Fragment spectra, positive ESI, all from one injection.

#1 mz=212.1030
strong (>30%): 125.0711 [C6H9N2O+ (C3H5NO2 lost)] 166.0977 [C8H12N3O+ (CH2O2 lost)] 194.0937 [C9H12N3O2+ (H2O lost)] 212.1048 [C9H14N3O3+ precursor]
medium (5-30%): 55.0550 [C4H7+] 70.0658 [C4H8N+] 82.0657 [C5H8N+] 84.0814 [C5H10N+] 87.0446 [C4H7O2+] 101.0601 [C5H9O2+] 110.0604 [C6H8NO+] 111.0635 112.0396 [C5H6NO2+] 126.0552 [C6H8NO2+ (C3H6N2O lost)] 152.0819 [C7H10N3O+ (C2H4O2 lost)] 168.0655 [C8H10NO3+ (CH4N2 lost)] 184.1096 195.1118
weak (<5%): 83.0497 [C5H7O+] 89.0425 108.0448 [C6H6NO+] 110.0716 [C5H8N3+] 116.0709 [C5H10NO2+ (C4H4N2O lost)] 123.0917 [C7H11N2+ (C2H3NO3 lost)] 126.0663 [C5H8N3O+ (C4H6O2 lost)] 130.0863 [C6H12NO2+ (C3H2N2O lost)] 138.1026 [C7H12N3+ (C2H2O3 lost)] 148.1122 152.0705 [C8H10NO2+ (CH4N2O lost)] 167.0810 [C8H11N2O2+ (CH3NO lost)] 176.0690 176.0845 193.0970 195.0767 [C9H11N2O3+ (NH3 lost)] 203.0516
Composition C9H14N3O3+; not identified further. Eluted at 0.4 min.

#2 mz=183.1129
strong (>30%): 109.0763 [C6H9N2+ (C3H6O2 lost)] 147.0916 [C9H11N2+ (2 H2O lost)] 165.1022 [C9H13N2O+ (H2O lost)] 183.1129 [C9H15N2O2+ precursor]
medium (5-30%): 70.0657 [C4H8N+] 84.0812 [C5H10N+ (C4H5NO2 lost)] 89.0425 113.9641 120.0810 [C8H10N+ (CH5NO2 lost)] 121.0764 [C7H9N2+ (C2H6O2 lost)] 131.9742 136.0760 [C8H10NO+ (CH5NO lost)] 137.0709 [C7H9N2O+ (C2H6O lost)] 137.1070 [C8H13N2+ (CH2O2 lost)] 139.0867 [C7H11N2O+ (C2H4O lost)] 145.0757
weak (<5%): 57.0342 [C3H5O+] 112.0760 [C6H10NO+ (C3H5NO lost)] 138.0550 [C7H8NO2+ (C2H7N lost)] 138.0904 156.1020 [C8H14NO2+ (HCN lost)]
Composition C9H15N2O2+; not identified further. Eluted at 0.7 min.

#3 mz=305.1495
strong (>30%): 84.0813 [C5H10N+] 101.0602 [C5H9O2+] 187.0866 [C11H11N2O+] 305.1485 [C16H21N2O4+ precursor]
medium (5-30%): 55.0550 [C4H7+] 59.0500 [C3H7O+] 60.0453 [C2H6NO+] 70.0658 [C4H8N+] 72.0815 [C4H10N+] 81.0339 [C5H5O+] 83.0498 [C5H7O+] 85.0843 86.0968 [C5H12N+] 89.0425 110.0718 112.0757 [C6H10NO+] 114.0551 [C5H8NO2+] 116.0710 [C5H10NO2+] 128.0712 [C6H10NO2+] 130.0865 [C6H12NO2+] 147.1131 [C6H15N2O2+] 175.0717 [C6H11N2O4+] 205.0975 [C11H13N2O2+] 209.1286 [C11H17N2O2+ (C5H4O2 lost)] 210.1325 215.1184 [C13H15N2O+ (C3H6O3 lost)] 270.0909 288.1003
weak (<5%): 56.0502 [C3H6N+] 58.0659 [C3H8N+] 84.0449 [C4H6NO+] 98.0605 [C5H8NO+] 129.1030 [C6H13N2O+] 147.0765 [C5H11N2O3+] 149.0606 [C9H9O2+] 287.1056
Ion formula probably C16H21N2O4+. Another ion of the same compound would help confirm this. Eluted at 0.6 min.

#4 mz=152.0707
strong (>30%): 152.0705 [C8H10NO2+ precursor]
medium (5-30%): 55.0551 [C4H7+ (C4H3NO2 lost)] 84.0815 95.1286 110.0604 [C6H8NO+ (C2H2O lost)] 111.0443 [C6H7O2+ (C2H3N lost)] 111.9687 120.0618 124.0757 [C7H10NO+ (CO lost)] 129.9787 134.0596 [C8H8NO+ (H2O lost)]
Composition C8H10NO2+; not identified further. Eluted at 0.9 min.

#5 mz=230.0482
strong (>30%): 184.0427 [C8H10NO2S+ (CH2O2 lost)] 230.0480 [C9H12NO4S+ precursor]
medium (5-30%): 70.0658 [C4H8N+] 72.0814 84.0813 [C5H10N+] 86.0970 100.0760 [C5H10NO+] 115.0214 [C5H7OS+] 126.0551 [C6H8NO2+] 133.0319 [C5H9O2S+ (C4H3NO2 lost)] 134.0354 135.0275 140.0706 [C7H10NO2+ (C2H2O2S lost)] 156.0476 [C7H10NOS+ (C2H2O3 lost)] 166.0320 [C8H8NOS+ (CH2O2 + H2O lost)]
weak (<5%): 58.9958 [C2H3S+] 166.0861 [C9H12NO2+ (O2S lost)] 202.0525
Ion formula probably C9H12NO4S+. Eluted at 0.6 min.

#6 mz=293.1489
strong (>30%): 70.0658 [C4H8N+] 84.0814 [C5H10N+] 293.1501 [C15H21N2O4+ precursor]
medium (5-30%): 55.0550 [C4H7+] 72.0814 [C4H10N+] 81.0342 [C5H5O+] 84.0450 [C4H6NO+] 86.0970 [C5H12N+] 100.0762 [C5H10NO+] 101.0602 [C5H9O2+] 110.0714 116.0708 [C5H10NO2+] 120.0811 [C8H10N+] 127.0390 [C6H7O3+] 129.1022 [C6H13N2O+] 130.0864 [C6H12NO2+] 136.0761 [C8H10NO+] 147.1128 [C6H15N2O2+] 157.0610 [C6H9N2O3+] 164.0706 [C9H10NO2+] 165.0545 [C9H9O3+] 182.0815 [C9H12NO3+] 192.1209 193.0963 247.1076 [C13H15N2O3+ (C2H6O lost)]
weak (<5%): 56.0503 [C3H6N+] 74.0607 [C3H8NO+] 88.0397 [C3H6NO2+] 130.0654 [C9H8N+] 163.0861 [C9H11N2O+] 175.0863 [C10H11N2O+] 176.0714 [C10H10NO2+] 201.1018 [C12H13N2O+ (C3H8O3 lost)] 204.1017 [C12H14NO2+ (C3H7NO2 lost)] 206.1175 [C12H16NO2+ (C3H5NO2 lost)] 275.1395 [C15H19N2O3+ (H2O lost)]
Ion formula probably C15H21N2O4+. Another ion of the same compound would help confirm this. Eluted at 0.5 min.

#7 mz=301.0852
strong (>30%): 70.0658 [C4H8N+] 84.0814 [C5H10N+] 184.0427 [C8H10NO2S+] 301.0850 [C12H17N2O5S+ precursor]
medium (5-30%): 72.0815 [C4H10N+] 79.9211 83.0497 [C5H7O+] 86.0970 [C5H12N+] 87.1106 90.0552 [C3H8NO2+] 98.0602 [C5H8NO+] 110.0720 116.0711 [C5H10NO2+] 124.0761 [C7H10NO+] 126.0554 [C6H8NO2+] 128.0709 [C6H10NO2+] 130.0866 [C6H12NO2+] 138.0374 [C7H8NS+] 138.0553 [C7H8NO2+] 142.0864 [C7H12NO2+] 156.0483 [C7H10NOS+] 158.0269 [C6H8NO2S+] 187.1082 [C8H15N2O3+] 195.0591 [C9H11N2OS+] 201.8424 210.9778 211.1084 [C10H15N2O3+ (C2H2O2S lost)] 213.0699 [C9H13N2O2S+ (C3H4O3 lost)] 255.0801 [C11H15N2O3S+ (CH2O2 lost)] 273.0888 283.0765 283.1326
Ion C12H17N2O5S+, likely [M+H]+ of C12H16N2O5S; structure open. Eluted at 0.8 min.

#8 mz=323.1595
strong (>30%): 84.0813 [C5H10N+] 323.1601 [C16H23N2O5+ precursor]
medium (5-30%): 55.0550 [C4H7+] 70.0658 [C4H8N+] 72.0814 [C4H10N+] 81.0340 [C5H5O+] 84.0448 [C4H6NO+] 86.0968 [C5H12N+] 101.0601 [C5H9O2+] 102.0914 [C5H12NO+] 110.0715 116.0709 [C5H10NO2+] 129.1024 [C6H13N2O+] 130.0863 [C6H12NO2+] 205.0973 [C11H13N2O2+] 223.1074 [C11H15N2O3+] 305.1496 [C16H21N2O4+ (H2O lost)]
weak (<5%): 60.0563 71.0690 74.0605 [C3H8NO+] 82.0656 [C5H8N+] 120.0809 [C8H10N+] 122.0715 127.0390 [C6H7O3+] 127.0864 [C6H11N2O+] 128.0707 [C6H10NO2+] 136.0759 [C8H10NO+] 156.0767 175.1195 187.0862 [C11H11N2O+] 193.0961 194.0800 195.1135 [C10H15N2O2+] 196.1079 277.1546 [C15H21N2O3+ (CH2O2 lost)] 279.1705 [C15H23N2O3+ (CO2 lost)]
Ion formula probably C16H23N2O5+. Another ion of the same compound would help confirm this. Eluted at 0.5 min.

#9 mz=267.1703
strong (>30%): 267.1700 [C14H23N2O3+ precursor]
medium (5-30%): 70.0659 [C4H8N+] 72.0813 [C4H10N+] 84.0812 [C5H10N+] 86.0968 [C5H12N+] 122.0966 [C8H12N+] 150.0910 [C9H12NO+] 221.1640
weak (<5%): 100.0764 [C5H10NO+] 101.0597 [C5H9O2+] 101.9482 110.0716 120.0804 [C8H10N+] 125.0603 [C7H9O2+] 135.9051 166.0851 174.1643 221.1291 [C12H17N2O2+ (C2H6O lost)] 249.1587
Composition C14H23N2O3+; not identified further. Eluted at 2.0 min.

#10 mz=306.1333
strong (>30%): 188.0706 [C11H10NO2+] 306.1323 [C16H20NO5+ precursor]
medium (5-30%): 55.0551 [C4H7+] 83.0494 [C5H7O+] 84.0813 [C5H10N+] 95.0609 100.0759 [C5H10NO+] 101.0600 [C5H9O2+] 122.0233 [C6H4NO2+] 146.0800 206.0811 [C11H12NO3+]
weak (<5%): 55.0571 59.0498 [C3H7O+] 63.0852 70.0657 [C4H8N+] 116.0708 [C5H10NO2+] 130.0861 [C6H12NO2+] 288.1199
Ion formula probably C16H20NO5+. Eluted at 1.2 min.

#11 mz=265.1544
strong (>30%): 120.0809 [C8H10N+ phenylalanine immonium] 265.1545 [C14H21N2O3+ precursor]
medium (5-30%): 70.0658 [C4H8N+] 72.0814 [C4H10N+ valine immonium] 84.0812 [C5H10N+] 121.0847
weak (<5%): 86.0968 [C5H12N+] 107.0494
Neutral formula C14H20N2O3 ([M+H]+); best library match Phenylalanylvaline, SMILES N(C(=O)C(N)Cc1ccccc1)C(C(=O)O)C(C)C. Eluted at 1.5 min.

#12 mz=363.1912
strong (>30%): 363.1909 [C19H27N2O5+ precursor]
medium (5-30%): 263.1387 [C14H19N2O3+]
weak (<5%): 55.0549 [C4H7+] 70.0658 [C4H8N+] 72.0813 [C4H10N+] 83.0496 [C5H7O+] 84.0448 [C4H6NO+] 84.0813 [C5H10N+] 86.0968 [C5H12N+] 101.0597 [C5H9O2+] 116.0706 [C5H10NO2+] 130.0863 [C6H12NO2+] 145.0758 [C9H9N2+] 163.0862 [C9H11N2O+] 245.1281 [C14H17N2O2+] 264.1423 273.1595 [C16H21N2O2+ (C3H6O3 lost)] 345.1805 [C19H25N2O4+ (H2O lost)]
Best formula C19H26N2O5 as [M+H]+; not identified further. Eluted at 2.2 min.

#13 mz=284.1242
strong (>30%): 70.0658 [C4H8N+] 84.0813 [C5H10N+] 221.0914 249.0866 [C12H13N2O4+ (H2O + NH3 lost)]
medium (5-30%): 55.0551 [C4H7+] 72.0814 [C4H10N+] 81.0342 [C5H5O+] 82.0656 [C5H8N+] 83.0606 [C4H7N2+] 84.0453 [C4H6NO+] 86.0969 [C5H12N+] 90.0120 96.0811 [C6H10N+] 101.0601 [C5H9O2+] 108.8948 110.0715 [C5H8N3+] 116.0708 [C5H10NO2+] 120.0810 [C8H10N+] 130.0864 [C6H12NO2+] 140.0340 [C6H6NO3+] 140.0704 [C7H10NO2+] 148.0763 [C9H10NO+] 154.0495 [C7H8NO3+] 154.0866 [C8H12NO2+] 166.0318 183.1128 [C9H15N2O2+] 184.0427 195.1118 203.0823 [C11H11N2O2+ (CH7NO3 lost)] 237.1222 266.1406 267.0963 267.1316 267.1679 284.1232 [C12H18N3O5+ precursor]
Composition C12H18N3O5+; not identified further. Class: Carboxylic acids and derivatives. Eluted at 0.7 min.

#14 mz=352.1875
strong (>30%): 84.0813 [C5H10N+] 205.0975 [C11H13N2O2+] 352.1879 [C17H26N3O5+ precursor]
medium (5-30%): 70.0658 [C4H8N+] 72.0815 [C4H10N+] 84.0449 [C4H6NO+] 85.8684 86.0971 [C5H12N+] 110.0718 [C5H8N3+] 116.0706 [C5H10NO2+] 120.0809 [C8H10N+] 122.0272 122.0707 [C6H8N3+] 130.0498 [C5H8NO3+] 130.0863 [C6H12NO2+] 147.1130 [C6H15N2O2+] 235.0854 288.1704 [C16H22N3O2+ (CH2O2 + H2O lost)] 306.1816 [C16H24N3O3+ (CH2O2 lost)] 334.1765 [C17H24N3O4+ (H2O lost)]
Composition C17H26N3O5+; not identified further. Class: Carboxylic acids and derivatives. Eluted at 0.7 min.

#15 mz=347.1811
strong (>30%): 74.0607 [C3H8NO+] 84.0813 [C5H10N+] 188.0916 [C8H14NO4+]
medium (5-30%): 56.0501 [C3H6N+] 70.0658 [C4H8N+] 72.0815 [C4H10N+] 84.0450 [C4H6NO+] 86.0969 [C5H12N+] 87.0446 [C4H7O2+] 110.0719 128.0708 [C6H10NO2+] 130.0500 [C5H8NO3+] 130.0865 [C6H12NO2+] 136.0620 158.0811 [C7H12NO3+] 160.0966 [C7H14NO3+] 170.0811 [C8H12NO3+] 172.0972 [C8H14NO3+] 301.1764 [C14H25N2O5+ (CH2O2 lost)]
weak (<5%): 95.0611 [C5H7N2+] 116.0708 [C5H10NO2+] 124.9619 329.1517
Level 4: C15H26N2O7 | [M+H]+. Eluted at 2.1 min.

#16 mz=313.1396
strong (>30%): 70.0658 [C4H8N+] 84.0813 [C5H10N+] 178.0861 [C10H12NO2+] 206.0810 [C11H12NO3+] 295.1291 [C14H19N2O5+ (H2O lost)] 313.1394 [C14H21N2O6+ precursor]
medium (5-30%): 55.0550 [C4H7+] 72.0816 [C4H10N+] 83.0497 [C5H7O+] 84.0450 [C4H6NO+] 86.0971 [C5H12N+] 89.0426 95.0607 [C5H7N2+] 101.0601 [C5H9O2+] 110.0716 110.0966 [C7H12N+] 112.0761 [C6H10NO+] 116.0708 [C5H10NO2+] 126.0550 [C6H8NO2+] 130.0863 [C6H12NO2+] 140.0708 [C7H10NO2+] 150.0913 [C9H12NO+] 152.0701 [C8H10NO2+] 156.1019 [C8H14NO2+] 177.1025 [C10H13N2O+] 183.1125 [C9H15N2O2+] 195.1123 [C10H15N2O2+] 196.0964 [C10H14NO3+] 213.1239 [C10H17N2O3+] 215.1393 [C10H19N2O3+ (C4H2O3 lost)] 218.0801 224.0916 [C11H14NO4+ (C3H7NO2 lost)] 236.0920 [C12H14NO4+ (C2H7NO2 lost)] 267.1341 [C13H19N2O4+ (CH2O2 lost)] 278.1022 [C14H16NO5+ (H2O + NH3 lost)] 295.1645
Ion formula probably C14H21N2O6+. Eluted at 0.6 min.

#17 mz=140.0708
strong (>30%): 140.0705 [C7H10NO2+ precursor]
medium (5-30%): 69.0706 [C5H9+ (C2HNO2 lost)] 70.0658 [C4H8N+ (C3H2O2 lost)] 74.0971 84.0813 [C5H10N+ (C2O2 lost)] 98.0605 [C5H8NO+ (C2H2O lost)] 112.0760 [C6H10NO+ (CO lost)] 116.9659
weak (<5%): 55.0186 [C3H3O+ (C4H7NO lost)] 55.0550 [C4H7+ (C3H3NO2 lost)] 56.0502 [C3H6N+ (C4H4O2 lost)] 56.9655 67.0551 [C5H7+ (C2H3NO2 lost)] 68.0502 [C4H6N+ (C3H4O2 lost)] 69.0342 [C4H5O+ (C3H5NO lost)] 80.9457 94.0656 [C6H8N+ (CH2O2 lost)] 95.0499 [C6H7O+ (CH3NO lost)] 98.9847 111.9687 112.0395 [C5H6NO2+ (C2H4 lost)] 116.9725 121.0396 122.0602 [C7H8NO+ (H2O lost)]
Composition C7H10NO2+; not identified further. Eluted at 0.6 min.

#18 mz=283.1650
strong (>30%): 283.1653 [C14H23N2O4+ precursor]
medium (5-30%): 55.0550 [C4H7+] 70.0659 [C4H8N+] 83.0609 [C4H7N2+] 84.0814 [C5H10N+] 101.0601 [C5H9O2+] 136.0757 [C8H10NO+] 183.1127 [C9H15N2O2+]
weak (<5%): 83.0498 [C5H7O+] 86.0973 [C5H12N+] 122.0717 140.0708 [C7H10NO2+] 182.0811 [C9H12NO3+] 236.1270 239.1336 265.1188
Composition C14H23N2O4+; not identified further. Another ion of the same compound would help confirm this. Eluted at 1.0 min.

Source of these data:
Source: Rattus norvegicus
Mass spectrometer: Q Exactive
Time: time point 1
Extract: methanol-water methanol-water (1:1)
Method: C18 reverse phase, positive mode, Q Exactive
Material: feces
Strain: Sprague Dawley
Latitude and longitude as deposited: 42.06 N, 87.67 W
Treatment: control diet
Dataset: ONR Primary - Stool and Plasma
Tags: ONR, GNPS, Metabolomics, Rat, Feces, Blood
